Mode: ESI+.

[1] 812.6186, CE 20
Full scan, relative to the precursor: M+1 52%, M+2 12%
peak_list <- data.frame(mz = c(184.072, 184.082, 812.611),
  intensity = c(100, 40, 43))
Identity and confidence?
[M+H]+ of PC 38:3, C46H86NO8P (rule-based lipid annotation). tR 4.9 min.

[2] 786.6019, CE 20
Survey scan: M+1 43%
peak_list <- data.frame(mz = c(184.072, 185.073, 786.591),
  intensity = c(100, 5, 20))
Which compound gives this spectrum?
Composition C44H85NO8P+; not identified further. tR 4.9 min.

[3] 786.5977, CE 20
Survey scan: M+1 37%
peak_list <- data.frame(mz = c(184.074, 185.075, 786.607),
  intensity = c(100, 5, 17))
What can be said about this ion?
Composition C44H85NO8P+; not identified further. Likely class: Glycerophospholipids. tR 4.9 min.

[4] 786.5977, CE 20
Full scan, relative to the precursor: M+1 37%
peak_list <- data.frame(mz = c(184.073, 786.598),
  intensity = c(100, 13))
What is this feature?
Composition C44H85NO8P+; not identified further. Likely class: Glycerophospholipids. tR 4.9 min.

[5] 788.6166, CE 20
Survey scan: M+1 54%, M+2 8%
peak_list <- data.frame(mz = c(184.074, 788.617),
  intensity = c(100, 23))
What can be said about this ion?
Level 3: PC 36:1 | C44H86NO8P | [M+H]+. Only the total of carbons and double bonds is known. tR 4.9 min.

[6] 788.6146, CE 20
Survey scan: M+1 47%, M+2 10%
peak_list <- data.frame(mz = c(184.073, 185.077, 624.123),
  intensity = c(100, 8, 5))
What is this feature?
Fragments are those of a phosphatidylcholine. Mass fits PC 36:1, C44H86NO8P, as [M+H]+. tR 5.0 min.

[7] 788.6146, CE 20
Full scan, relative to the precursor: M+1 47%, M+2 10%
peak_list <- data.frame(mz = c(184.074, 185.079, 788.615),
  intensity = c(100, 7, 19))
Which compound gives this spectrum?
PC 36:1, C44H86NO8P, [M+H]+; phosphatidylcholine by its class-specific fragments. Sum composition; the individual chains are not resolved. tR 5.0 min.

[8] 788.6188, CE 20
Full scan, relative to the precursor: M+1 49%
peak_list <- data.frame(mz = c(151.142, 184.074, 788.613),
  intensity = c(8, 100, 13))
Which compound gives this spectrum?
Ion C44H87NO8P+, likely [M+H]+ of C44H86NO8P; structure open. tR 5.0 min.

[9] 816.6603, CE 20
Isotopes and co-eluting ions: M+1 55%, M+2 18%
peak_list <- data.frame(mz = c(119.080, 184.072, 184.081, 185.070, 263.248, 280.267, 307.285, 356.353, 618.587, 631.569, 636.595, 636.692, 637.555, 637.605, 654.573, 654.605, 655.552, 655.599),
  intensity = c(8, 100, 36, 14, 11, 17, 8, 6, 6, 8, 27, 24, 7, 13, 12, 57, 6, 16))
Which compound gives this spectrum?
No annotation. tR 5.0 min.

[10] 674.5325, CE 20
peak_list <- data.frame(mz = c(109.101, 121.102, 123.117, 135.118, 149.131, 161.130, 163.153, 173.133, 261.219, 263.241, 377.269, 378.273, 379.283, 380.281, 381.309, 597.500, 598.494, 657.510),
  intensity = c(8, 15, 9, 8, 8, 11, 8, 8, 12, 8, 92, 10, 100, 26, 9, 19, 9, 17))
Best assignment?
Fragments: 379.283 C23H39O4+, 377.269 C23H37O4+. Composition C41H72NO6+; not identified further. tR 5.1 min.

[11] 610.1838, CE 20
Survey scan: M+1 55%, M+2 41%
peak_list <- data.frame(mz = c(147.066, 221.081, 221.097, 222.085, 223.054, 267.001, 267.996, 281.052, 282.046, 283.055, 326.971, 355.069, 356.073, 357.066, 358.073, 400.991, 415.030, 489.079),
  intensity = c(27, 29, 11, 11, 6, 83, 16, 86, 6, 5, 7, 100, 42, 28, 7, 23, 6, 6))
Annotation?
No annotation. tR 5.1 min.

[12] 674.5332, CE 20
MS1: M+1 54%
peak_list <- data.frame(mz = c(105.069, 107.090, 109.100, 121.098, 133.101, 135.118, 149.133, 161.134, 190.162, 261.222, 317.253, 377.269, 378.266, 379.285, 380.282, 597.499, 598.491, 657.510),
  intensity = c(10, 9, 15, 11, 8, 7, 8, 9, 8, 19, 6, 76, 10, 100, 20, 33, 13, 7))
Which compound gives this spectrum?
Assigned ions: 598.491 C38H64NO4+, 380.282 C22H38NO4+, 379.285 C23H39O4+, 378.266 C22H36NO4+, 377.269 C23H37O4+, 261.222 C18H29O+. Composition C41H72NO6+; not identified further. tR 5.1 min.

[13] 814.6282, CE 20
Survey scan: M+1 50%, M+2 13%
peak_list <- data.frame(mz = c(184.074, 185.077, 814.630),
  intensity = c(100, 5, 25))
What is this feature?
Ion C46H89NO8P+, likely [M+H]+ of C46H88NO8P; structure open. tR 5.1 min.

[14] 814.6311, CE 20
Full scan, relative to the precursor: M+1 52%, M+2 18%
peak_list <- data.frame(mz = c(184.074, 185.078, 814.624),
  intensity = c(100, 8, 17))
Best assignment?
Fragments are those of a phosphatidylcholine. Mass fits PC 38:2, C46H88NO8P, as [M+H]+. tR 5.2 min.

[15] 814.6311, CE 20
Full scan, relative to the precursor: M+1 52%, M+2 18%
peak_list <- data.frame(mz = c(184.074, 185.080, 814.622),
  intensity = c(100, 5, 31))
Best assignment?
Ion C46H89NO8P+, likely [M+H]+ of C46H88NO8P; structure open. tR 5.2 min.

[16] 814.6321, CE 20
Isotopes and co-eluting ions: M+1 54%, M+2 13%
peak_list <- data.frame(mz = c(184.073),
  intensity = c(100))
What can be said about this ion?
Lipid: PC 38:2 (C46H88NO8P, [M+H]+). Sum composition; the individual chains are not resolved. tR 5.2 min.

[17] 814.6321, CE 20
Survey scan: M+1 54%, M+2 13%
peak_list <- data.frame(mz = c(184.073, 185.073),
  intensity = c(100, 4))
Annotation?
Level 3: PC 38:2 | C46H88NO8P | [M+H]+. Only the total of carbons and double bonds is known. tR 5.2 min.

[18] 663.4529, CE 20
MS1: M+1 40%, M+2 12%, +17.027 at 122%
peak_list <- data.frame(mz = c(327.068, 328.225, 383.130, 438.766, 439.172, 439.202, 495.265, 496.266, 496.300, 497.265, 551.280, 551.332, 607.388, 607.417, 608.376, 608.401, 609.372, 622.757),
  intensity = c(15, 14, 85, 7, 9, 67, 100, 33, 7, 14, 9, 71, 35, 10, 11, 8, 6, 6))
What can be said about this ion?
Fragment formulas: 551.332 C34H48O4P+, 495.265 C30H40O4P+. Composition C42H64O4P+; not identified further. tR 5.3 min.
Ranked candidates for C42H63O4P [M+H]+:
Tris(2,4-di-tert-butylphenyl)phosphate, CC(C)(C)c1ccc(OP(=O)(Oc2ccc(C(C)(C)C)cc2C(C)(C)C)Oc2ccc(C(C)(C)C)cc2C(C)(C)C)c(C(C)(C)C)c1 0.45
tris(2,6-ditert-butylphenyl) phosphate, CC(C)(C)c1cccc(C(C)(C)C)c1OP(=O)(Oc1c(C(C)(C)C)cccc1C(C)(C)C)Oc1c(C(C)(C)C)cccc1C(C)(C)C 0.06
tris(2,5-ditert-butylphenyl) phosphate, CC(C)(C)c1ccc(C(C)(C)C)c(OP(=O)(Oc2cc(C(C)(C)C)ccc2C(C)(C)C)Oc2cc(C(C)(C)C)ccc2C(C)(C)C)c1 0.05
tris(2,3-ditert-butylphenyl) phosphate, CC(C)(C)c1cccc(OP(=O)(Oc2cccc(C(C)(C)C)c2C(C)(C)C)Oc2cccc(C(C)(C)C)c2C(C)(C)C)c1C(C)(C)C 0.03
not listed 0.41

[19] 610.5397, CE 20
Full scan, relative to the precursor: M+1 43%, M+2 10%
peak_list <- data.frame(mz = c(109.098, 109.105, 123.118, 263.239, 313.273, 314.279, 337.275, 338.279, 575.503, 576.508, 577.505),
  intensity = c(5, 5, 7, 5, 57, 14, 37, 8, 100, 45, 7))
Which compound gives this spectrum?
Peaks explained: 575.503 C37H67O4+, 313.273 C19H37O3+. DG 16:0_18:2, C37H68O5, [M+NH4]+; diacylglycerol by its class-specific fragments. tR 5.3 min.

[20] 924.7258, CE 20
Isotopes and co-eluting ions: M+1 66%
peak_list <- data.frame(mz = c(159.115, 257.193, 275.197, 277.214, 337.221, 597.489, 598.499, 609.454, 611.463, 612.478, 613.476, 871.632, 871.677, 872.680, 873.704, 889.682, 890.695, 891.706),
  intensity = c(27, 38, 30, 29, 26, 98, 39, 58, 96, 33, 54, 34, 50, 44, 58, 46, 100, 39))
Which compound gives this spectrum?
Composition C57H98NO8+; not identified further. tR 5.3 min.

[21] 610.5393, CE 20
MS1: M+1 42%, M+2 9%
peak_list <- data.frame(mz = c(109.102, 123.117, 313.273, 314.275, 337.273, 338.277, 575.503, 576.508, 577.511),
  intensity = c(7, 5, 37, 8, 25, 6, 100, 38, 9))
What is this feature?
Main product ions: 575.503 C37H67O4+, 313.273 C19H37O3+. DG 16:0_18:2, C37H68O5, [M+NH4]+; diacylglycerol by its class-specific fragments. Double-bond positions are not determined. tR 5.3 min.

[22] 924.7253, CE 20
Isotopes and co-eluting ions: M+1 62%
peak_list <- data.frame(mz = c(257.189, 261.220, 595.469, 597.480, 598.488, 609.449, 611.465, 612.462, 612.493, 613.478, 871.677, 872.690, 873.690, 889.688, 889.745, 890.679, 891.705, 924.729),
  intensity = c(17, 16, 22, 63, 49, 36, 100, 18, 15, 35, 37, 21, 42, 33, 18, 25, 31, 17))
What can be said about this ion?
Main product ions: 611.465 C39H63O5+, 598.488 C38H64NO4+. Composition C57H98NO8+; not identified further. Likely class: Glycerolipids. tR 5.3 min.

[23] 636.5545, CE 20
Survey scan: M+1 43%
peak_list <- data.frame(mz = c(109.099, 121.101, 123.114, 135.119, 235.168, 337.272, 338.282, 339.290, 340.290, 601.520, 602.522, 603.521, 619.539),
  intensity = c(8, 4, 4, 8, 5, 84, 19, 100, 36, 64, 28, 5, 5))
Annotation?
Assigned ions: 339.290 C21H39O3+, 337.272 C21H37O3+. Composition C39H74NO5+; not identified further. tR 5.3 min.

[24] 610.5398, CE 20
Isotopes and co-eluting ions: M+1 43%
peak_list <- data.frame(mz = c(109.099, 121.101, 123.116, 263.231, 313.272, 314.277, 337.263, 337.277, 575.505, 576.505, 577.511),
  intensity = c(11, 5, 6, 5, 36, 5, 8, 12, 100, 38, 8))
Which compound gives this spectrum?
Main product ions: 575.505 C37H67O4+, 337.277 C21H37O3+, 123.116 C9H15+, 121.101 C9H13+. Composition C37H72NO5+; not identified further. Likely class: Glycerolipids. tR 5.3 min.

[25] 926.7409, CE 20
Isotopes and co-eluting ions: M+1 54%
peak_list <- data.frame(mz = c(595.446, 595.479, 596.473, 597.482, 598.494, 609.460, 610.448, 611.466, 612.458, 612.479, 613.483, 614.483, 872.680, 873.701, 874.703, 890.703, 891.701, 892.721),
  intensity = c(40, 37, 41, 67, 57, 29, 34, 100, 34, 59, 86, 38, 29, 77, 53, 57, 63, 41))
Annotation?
Peaks explained: 613.483 C39H65O5+, 611.466 C39H63O5+. Composition C57H100NO8+; not identified further. Likely class: Glycerolipids. tR 5.4 min.

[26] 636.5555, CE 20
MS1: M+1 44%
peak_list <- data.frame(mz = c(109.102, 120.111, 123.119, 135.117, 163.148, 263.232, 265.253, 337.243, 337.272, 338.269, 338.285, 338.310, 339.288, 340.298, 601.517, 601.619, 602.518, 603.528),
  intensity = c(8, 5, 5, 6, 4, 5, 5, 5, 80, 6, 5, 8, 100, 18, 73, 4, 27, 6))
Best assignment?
Main product ions: 601.517 C39H69O4+, 339.288 C21H39O3+, 338.310 C21H40NO2+. Composition C39H74NO5+; not identified further. tR 5.4 min.

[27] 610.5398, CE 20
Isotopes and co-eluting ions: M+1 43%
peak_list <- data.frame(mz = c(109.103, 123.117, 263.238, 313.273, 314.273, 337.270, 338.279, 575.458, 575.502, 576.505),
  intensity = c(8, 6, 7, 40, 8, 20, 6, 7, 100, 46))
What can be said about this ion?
Peaks explained: 575.502 C37H67O4+, 313.273 C19H37O3+, 263.238 C18H31O+, 109.103 C8H13+. Composition C37H72NO5+; not identified further. Likely class: Glycerolipids. tR 5.4 min.

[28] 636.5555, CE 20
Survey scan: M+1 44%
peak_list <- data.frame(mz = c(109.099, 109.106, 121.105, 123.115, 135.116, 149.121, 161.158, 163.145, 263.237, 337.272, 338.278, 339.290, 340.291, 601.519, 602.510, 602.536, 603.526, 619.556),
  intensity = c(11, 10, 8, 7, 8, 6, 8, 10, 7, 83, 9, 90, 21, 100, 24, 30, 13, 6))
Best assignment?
Main product ions: 601.519 C39H69O4+, 339.290 C21H39O3+. Head-group and chain ions give diacylglycerol: DG 18:1_18:2, C39H70O5, [M+NH4]+. tR 5.4 min.

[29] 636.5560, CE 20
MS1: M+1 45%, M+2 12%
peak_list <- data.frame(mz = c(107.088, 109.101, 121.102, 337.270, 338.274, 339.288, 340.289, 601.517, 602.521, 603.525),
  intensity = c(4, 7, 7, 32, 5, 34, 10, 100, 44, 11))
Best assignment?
Fragments: 601.517 C39H69O4+, 339.288 C21H39O3+, 121.102 C9H13+, 109.101 C8H13+. Composition C39H74NO5+; not identified further. Likely class: Glycerolipids. tR 5.4 min.

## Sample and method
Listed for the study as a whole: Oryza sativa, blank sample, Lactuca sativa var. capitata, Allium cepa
MS platform: Waters Xevo G2 Q-Tof
Sample: tissue: seed; biomaterial provider: National BioResource Project; organism: Glycine soja
Data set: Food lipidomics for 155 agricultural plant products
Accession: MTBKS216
